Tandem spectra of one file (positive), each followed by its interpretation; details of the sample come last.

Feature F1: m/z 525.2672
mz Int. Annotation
244.1302 100 C10H18N3O4+
70.0651 32 C4H8N+
147.0766 19 C5H11N2O3+
227.1035 8
86.0964 6 C5H12N+
130.0500 5 C5H8NO3+
226.1196 4
115.0866 2
Annotation: Ion formula C23H37N6O8+; adduct and structure open. Estimated probability 0.94. Retention 3.2 min.

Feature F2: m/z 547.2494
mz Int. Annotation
547.2480 100 C20H35N8O10+ (precursor)
419.1904 85
322.1374 34
159.0916 30 C10H11N2+
502.2256 30 C19H32N7O9+
287.1359 24
86.0964 22 C5H12N+
170.0601 18 C11H8NO+
266.1117 17
244.0930 15 C9H14N3O5+
285.0873 14 C15H13N2O4+
302.1139 14
401.1811 13
304.1264 12
72.0808 12 C4H10N+
84.0443 12 C4H6NO+
530.2215 12 C20H32N7O10+
133.0606 12 C4H9N2O3+
130.0650 10 C9H8N+
276.1320 9
413.1456 9
129.1023 8 C6H13N2O+
228.1346 7 C10H18N3O3+
84.0808 7 C5H10N+
357.1900 7
430.1707 7
187.0874 6 C11H11N2O+
110.0717 6 C5H8N3+
155.0810 6 C7H11N2O2+
229.1186 6 C10H17N2O4+
169.0588 6
101.0709 6 C4H9N2O+
138.0527 6
187.1064 5
127.0864 5 C6H11N2O+
361.1734 5
Annotation: Level 4: C20H34N8O10 | [M+H]+. Retention 3.2 min.

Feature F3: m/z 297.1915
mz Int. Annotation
89.0597 100 C4H9O2+
59.0492 30 C3H7O+
133.0862 20
87.0441 6 C4H7O2+
122.0715 3
103.0755 3
70.0652 2
195.1235 2
Annotation: Ion C13H29O7+, likely [M+H]+ of C13H28O7; structure open. Class: Organooxygen compounds. Estimated probability 0.99. Retention 3.2 min.
Structure candidates for C13H28O7 [M+H]+, most likely first: hexaethylene glycol monomethyl ether, COCCOCCOCCOCCOCCOCCO, p=19% | CC(CO)OCCOCCOCCOCCOCCO (in silico), p=11% | OCCCOCCOCCOCCOCCOCCO, p=10% | CC(O)COCCOCCOCCOCCOCCO, p=9% | something else, p=51%

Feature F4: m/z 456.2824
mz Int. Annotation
70.0651 100 C4H8N+
169.1335 72 C9H17N2O+
286.1765 29 C13H24N3O4+
197.1284 24 C10H17N2O2+
309.0732 23
72.0807 17 C4H10N+
86.0963 16 C5H12N+
127.0865 16 C6H11N2O+
155.0814 15 C7H11N2O2+
339.2390 12 C17H31N4O3+
226.1552 9 C11H20N3O2+
129.1022 7 C6H13N2O+
229.1550 7 C11H21N2O3+
244.1294 6 C10H18N3O4+
268.1658 6 C13H22N3O3+
254.1501 6 C12H20N3O3+
343.1974 5 C15H27N4O5+
189.1233 5 C8H17N2O3+
183.1492 5 C10H19N2O+
171.1129 5 C8H15N2O2+
367.2337 4 C18H31N4O4+
169.0975 4
84.0807 4
116.0706 3
121.0283 3
143.1179 3
187.1077 3
120.0443 2
456.2813 2 C21H38N5O6+ (precursor)
141.1023 2
282.1816 2
Annotation: Ion C21H38N5O6+, likely [M+H]+ of C21H37N5O6; structure open. Estimated probability 0.99. Retention 3.2 min.

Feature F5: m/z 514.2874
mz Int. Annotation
70.0651 100 C4H8N+
284.1247 52 C12H18N3O5+
415.2194 44 C18H31N4O7+
155.0815 33 C7H11N2O2+
169.1337 26 C9H17N2O+
243.1344 25 C11H19N2O4+
197.1287 25 C10H17N2O2+
514.2868 23 C23H40N5O8+ (precursor)
383.1930 16 C17H27N4O6+
72.0808 13 C4H10N+
187.0715 11 C7H11N2O4+
256.1295 10 C11H18N3O4+
86.0964 10 C5H12N+
159.0766 9 C6H11N2O3+
254.1503 8 C12H20N3O3+
302.1353 8 C12H20N3O6+
127.0866 7 C6H11N2O+
132.1020 7 C6H14NO2+
355.1977 6 C16H27N4O5+
141.0659 5 C6H9N2O2+
318.1664 4 C13H24N3O6+
397.2089 4 C18H29N4O6+
98.0600 4
173.0924 3
401.2036 3
300.1561 3
102.0550 3
369.2133 3
261.1448 3
84.0445 2
367.1155 2
Annotation: Ion C23H40N5O8+, likely [M+H]+ of C23H39N5O8; structure open. Estimated probability 0.98. Retention 3.2 min.
Structure candidates for C23H39N5O8 [M+H]+, most likely first: CC(C)CC(NC(=O)C(CCC(=O)O)NC(=O)CNC(=O)C1CCCN1C(=O)C(N)C(C)C)C(=O)O (in silico), p=9% | CCC(C)C(NC(=O)C(CCC(=O)O)NC(=O)CNC(=O)C1CCCN1C(=O)C(N)C(C)C)C(=O)O (in silico), p=4% | something else, p=87%

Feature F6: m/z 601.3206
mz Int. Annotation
316.1871 100 C14H26N3O5+
183.1496 94 C10H19N2O+
86.0965 43 C5H12N+
211.1446 42 C11H19N2O2+
129.1024 23 C6H13N2O+
122.0715 18 C6H8N3+
171.0768 16 C7H11N2O3+
86.0601 16 C4H8NO+
84.0809 15 C5H10N+
110.0713 11 C5H8N3+
173.0926 10 C7H13N2O3+
314.1709 9 C14H24N3O5+
159.0767 9 C6H11N2O3+
429.1726 8 C16H25N6O8+
217.1186 8 C9H17N2O4+
84.0445 8 C4H6NO+
116.0707 8 C5H10NO2+
244.1299 7 C10H18N3O4+
143.0820 7 C6H11N2O2+
120.0807 7 C8H10N+
187.0715 7 C7H11N2O4+
226.1201 6
102.0549 6 C4H8NO2+
331.1635 6
215.1399 6 C10H19N2O3+
147.1128 6 C6H15N2O2+
101.0713 6 C4H9N2O+
241.1179 5 C11H17N2O4+
87.1001 5
242.1146 5 C10H16N3O4+
115.0865 5 C5H11N2O+
286.1414 5
226.1558 5 C11H20N3O2+
219.1341 5 C9H19N2O4+
155.0819 5 C7H11N2O2+
284.1251 5 C12H18N3O5+
Annotation: Ion C26H45N6O10+, likely [M+H]+ of C26H44N6O10; structure open. Estimated probability 0.97. Retention 3.2 min.

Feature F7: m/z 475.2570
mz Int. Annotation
70.0652 100 C4H8N+
233.1290 63 C13H17N2O2+
136.0758 59 C8H10NO+
169.1338 54 C9H17N2O+
197.1288 48 C10H17N2O2+
116.0707 31 C5H10NO2+
279.1347 30 C14H19N2O4+
261.1238 30 C14H17N2O3+
360.1923 18 C19H26N3O4+
72.0808 13 C4H10N+
376.1874 11 C19H26N3O5+
475.2549 10 C24H35N4O6+ (precursor)
98.0601 6 C5H8NO+
86.0965 5 C5H12N+
126.0550 3
215.1395 3
129.1024 2
262.1076 2
Annotation: Ion C24H35N4O6+, likely [M+H]+ of C24H34N4O6; structure open. Class: Polypeptides. Estimated probability 1.00. Retention 3.3 min.
Structure candidates for C24H34N4O6 [M+H]+, most likely first: CC(C)C(N)C(=O)N1CCCC1C(=O)NC(Cc1ccc(O)cc1)C(=O)N1CCCC1C(=O)O (in silico), p=22% | something else, p=78%

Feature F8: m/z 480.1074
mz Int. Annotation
333.0543 100 C15H13N2O5S+
230.0273 93 C12H8NO2S+
70.0648 63 C4H8N+
231.0113 57 C12H7O3S+
86.0961 28 C5H12N+
110.0709 27 C5H8N3+
120.0805 25 C8H10N+
248.0382 20 C12H10NO3S+
72.0805 20 C4H10N+
130.0496 17 C5H8NO3+
84.0441 17 C4H6NO+
129.1019 15 C6H13N2O+
84.0804 13 C5H10N+
181.0610 11 C8H9N2O3+
197.0741 9 C9H13N2OS+
122.0710 9 C6H8N3+
124.0865 8 C6H10N3+
234.1239 7 C12H16N3O2+
129.0654 7 C5H9N2O2+
198.0774 7
334.0378 7 C15H12NO6S+
156.0763 7 C6H10N3O2+
155.0812 7 C7H11N2O2+
223.1555 6
405.0763 6 C18H17N2O7S+
136.0753 5 C8H10NO+
259.0229 5
123.0785 5
251.1505 5
86.0597 5 C4H8NO+
183.1492 5
252.1536 4
224.1593 4
351.0640 4
130.0860 4
102.0552 4
Annotation: Ion C20H22N3O9S+, likely [M+H]+ of C20H21N3O9S; structure open. Estimated probability 0.99. Retention 3.3 min.

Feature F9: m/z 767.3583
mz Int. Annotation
324.1558 100
569.2928 59
522.2191 52
227.1029 36 C10H15N2O4+
296.1615 32
296.1245 30
437.2402 27
195.1129 26 C10H15N2O2+
409.2457 21
278.1142 20
635.3032 15 C29H43N6O10+
393.1780 12
340.1872 11
472.2402 9
552.2665 9
246.1453 9 C10H20N3O4+
199.1078 9 C9H15N2O3+
494.2245 9
133.0607 8 C4H9N2O3+
607.3089 8
250.1190 6 C12H16N3O3+
365.1821 5
455.2498 5
86.0963 5 C5H12N+
215.1392 4 C10H19N2O3+
102.0549 3
197.1284 3
126.0549 3
167.1181 3
551.2808 3
213.0874 3
312.1928 3
243.1343 3
504.2092 3
268.1295 3
268.1661 3
Annotation: Ion C33H51N8O13+, likely [M+H]+ of C33H50N8O13; structure open. Estimated probability 0.93. Retention 3.3 min.

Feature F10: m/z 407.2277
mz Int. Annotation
308.1588 100 C13H23N3NaO4+
407.2274 42 C18H32N4NaO5+ (precursor)
211.1058 35 C8H16N2NaO3+
86.0965 16 C5H12N+
70.0652 12 C4H8N+
129.1024 9 C6H13N2O+
84.0809 8 C5H10N+
138.0528 5 C5H9NNaO2+
215.1396 4 C10H19N2O3+
195.0745 4
120.0809 3
72.0808 2
292.2029 2
Annotation: Ion C18H32N4NaO5+, likely [M+Na]+ of C18H32N4O5; structure open. Estimated probability 0.95. Retention 3.3 min.
Structure candidates for C18H32N4O5 [M+Na]+, most likely first: CCC(C)C(N)C(=O)NCC(=O)N1CCCC1C(=O)NC(C(=O)O)C(C)C (in silico), p=12% | CC(C)CC(N)C(=O)NCC(=O)N1CCCC1C(=O)NC(C(=O)O)C(C)C (in silico), p=12% | something else, p=76%

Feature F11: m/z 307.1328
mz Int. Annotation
86.0965 100 C5H12N+
84.0445 97 C4H6NO+
197.1289 58 C10H17N2O2+
74.0601 31 C3H8NO+
243.1347 20 C11H19N2O4+
176.0380 20 C6H10NO3S+
148.0429 19 C5H10NO2S+
132.1021 15 C6H14NO2+
169.1339 12 C9H17N2O+
215.1396 9 C10H19N2O3+
225.1240 6 C11H17N2O3+
141.1025 6 C7H13N2O+
111.0554 5 C5H7N2O+
70.0652 4 C4H8N+
113.1075 4
113.0711 3
85.0398 3
61.0107 3
141.0662 3
72.0444 3
168.1024 3
Annotation: Ion C12H23N2O5S+, likely [M+H]+ of C12H22N2O5S; structure open. Estimated probability 1.00. Retention 3.3 min.

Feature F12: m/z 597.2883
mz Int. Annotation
229.1549 100 C11H21N2O3+
84.0443 17 C4H6NO+
101.0709 13 C4H9N2O+
369.1407 12 C15H21N4O7+
183.1493 10 C10H19N2O+
241.0821 9 C10H13N2O5+
86.0964 5 C5H12N+
132.1018 4 C6H14NO2+
209.0924 3
181.0972 3
213.0872 3
339.2025 3
258.1082 2
195.0765 2
Annotation: Ion C26H41N6O10+, likely [M+H]+ of C26H40N6O10; structure open. Estimated probability 0.96. Retention 3.3 min.
Structure candidates for C26H40N6O10 [M+H]+, most likely first: CCC(C)C(NC(=O)C1CCCN1C(=O)C(CCC(N)=O)NC(=O)C(CCC(=O)O)NC(=O)C1CCC(=O)N1)C(=O)O (in silico), p=11% | CC(C)CC(NC(=O)C1CCCN1C(=O)C(CCC(N)=O)NC(=O)C(CCC(=O)O)NC(=O)C1CCC(=O)N1)C(=O)O (in silico), p=3% | something else, p=86%

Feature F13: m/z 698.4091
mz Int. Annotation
312.1982 100 C9H26N7O5+
217.1225 77 C14H17O2+
183.1525 70
528.3130 62 C23H42N7O7+
211.1480 50 C16H19+
318.1723 45
482.3069 39
294.1873 26
383.2372 22
268.1711 18
215.1431 14 C15H19O+
171.1159 11
199.1113 10 C14H15O+
365.2256 9
143.1203 8
300.1615 8
510.3019 7
454.3120 7
464.2967 6
381.2578 6
312.1543 5
217.0967 5 C12H13N2O2+
86.0978 5
228.1752 4
312.1356 3
211.1232 3
257.1182 3
353.2615 3
339.2098 2
528.2180 2
284.2027 2
183.1239 2
217.0857 2
120.0674 2
Annotation: Ion C32H56N7O10+, likely [M+H]+ of C32H55N7O10; structure open. Estimated probability 0.97. Retention 3.3 min.

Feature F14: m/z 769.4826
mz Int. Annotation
215.1391 100 C10H19N2O3+
385.2449 59
272.1609 19
127.0865 6 C6H11N2O+
155.0815 4 C7H11N2O2+
169.1336 4
339.2386 3
268.1660 3
Annotation: Ion formula C36H65N8O10+; adduct and structure open. Estimated probability 0.99. Retention 3.3 min.

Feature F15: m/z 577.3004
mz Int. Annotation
136.0759 100 C8H10NO+
286.1770 88 C13H24N3O4+
229.1553 74 C11H21N2O3+
127.0867 56 C6H11N2O+
292.1301 42 C14H18N3O4+
181.0976 39 C9H13N2O2+
155.0817 35 C7H11N2O2+
212.1035 21 C9H14N3O3+
156.0770 21 C6H10N3O2+
275.1034 14
86.0965 14 C5H12N+
183.1496 12 C10H19N2O+
349.1512 12 C16H21N4O5+
110.0713 12 C5H8N3+
366.2144 9 C17H28N5O4+
577.3029 9 C27H41N6O8+ (precursor)
351.2032 7 C17H27N4O4+
258.0766 6
269.1522 5
147.0443 4 C9H7O2+
181.0612 4 C8H9N2O3+
268.1664 4 C13H22N3O3+
396.2257 4
266.1138 4
168.0772 3
422.2407 3
84.0446 3
129.1024 3
211.1448 3
240.1709 3
332.1248 3
186.0879 3
120.0808 3
311.1360 2
235.1200 2
184.1086 2
Annotation: Ion C27H41N6O8+, likely [M+H]+ of C27H40N6O8; structure open. Estimated probability 0.94. Retention 3.4 min.

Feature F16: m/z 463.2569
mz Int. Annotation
70.0652 100 C4H8N+
183.1494 29 C10H19N2O+
233.1288 28 C13H17N2O2+
136.0758 27 C8H10NO+
86.0965 23 C5H12N+
350.1710 17 C17H24N3O5+
253.1187 16 C12H17N2O4+
211.1444 16 C11H19N2O2+
261.1236 11 C14H17N2O3+
189.0330 9
141.1024 8 C7H13N2O+
110.0713 7 C5H8N3+
84.0808 5 C5H10N+
72.0808 5 C4H10N+
169.0976 5 C8H13N2O2+
463.2546 5 C23H35N4O6+ (precursor)
129.1023 5 C6H13N2O+
98.0600 4 C5H8NO+
120.0809 4 C8H10N+
84.0445 3
145.0609 3
217.1186 3
203.1032 3
122.0713 3
156.0768 3
282.1810 2
Annotation: Ion C23H35N4O6+, likely [M+H]+ of C23H34N4O6; structure open. Class: Polypeptides. Estimated probability 1.00. Retention 3.4 min.

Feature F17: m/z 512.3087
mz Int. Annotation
197.1286 100 C10H17N2O2+
169.1336 87 C9H17N2O+
70.0651 64 C4H8N+
365.2549 33
153.1022 17 C8H13N2O+
316.1872 17 C14H26N3O5+
72.0807 13 C4H10N+
294.1818 11 C15H24N3O3+
86.0963 9 C5H12N+
393.2504 9 C20H33N4O4+
252.1708 9 C13H22N3O2+
280.1658 8 C14H22N3O3+
181.0974 8 C9H13N2O2+
399.2250 5 C18H31N4O6+
213.1239 5 C10H17N2O3+
110.0712 5 C5H8N3+
298.1762 4 C14H24N3O4+
98.0963 4
84.0806 4
266.1871 4
267.0776 3
512.3078 3 C24H42N5O7+ (precursor)
112.1121 3
113.0708 3
129.1023 3
268.0803 3
214.1265 2
183.1491 2
201.1240 2
84.0443 2
122.0712 2
Annotation: Ion C24H42N5O7+, likely [M+H]+ of C24H41N5O7; structure open. Estimated probability 0.98. Retention 3.4 min.

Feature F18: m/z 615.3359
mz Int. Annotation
183.1494 100 C10H19N2O+
330.2026 88 C15H28N3O5+
211.1444 49 C11H19N2O2+
86.0965 28 C5H12N+
244.1294 15 C10H18N3O4+
215.1395 13 C10H19N2O3+
129.1024 13 C6H13N2O+
84.0808 11 C5H10N+
159.0765 8 C6H11N2O3+
136.0758 8 C8H10NO+
233.1502 7
312.1920 7 C15H26N3O4+
187.0721 5
120.0808 5 C8H10N+
84.0445 4 C4H6NO+
314.1726 4
122.0711 4 C6H8N3+
110.0717 4 C5H8N3+
383.1921 4
115.0862 4
173.1286 4
286.1398 4
496.2748 3
127.0863 3
330.2480 3
86.0600 3
370.9747 3
284.1244 3
235.1100 3
241.1207 3
171.0767 3
429.2733 3
116.0706 3
169.1342 3
229.1546 3
147.0764 3
Annotation: Ion C27H47N6O10+, likely [M+H]+ of C27H46N6O10; structure open. Estimated probability 0.98. Retention 3.4 min.

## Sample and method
Species: Escherichia coli
Instrument: Orbitrap ID-X
Sample: method: Orbitrap ID-X LC-MS/MS; extract: XAD resin
Study: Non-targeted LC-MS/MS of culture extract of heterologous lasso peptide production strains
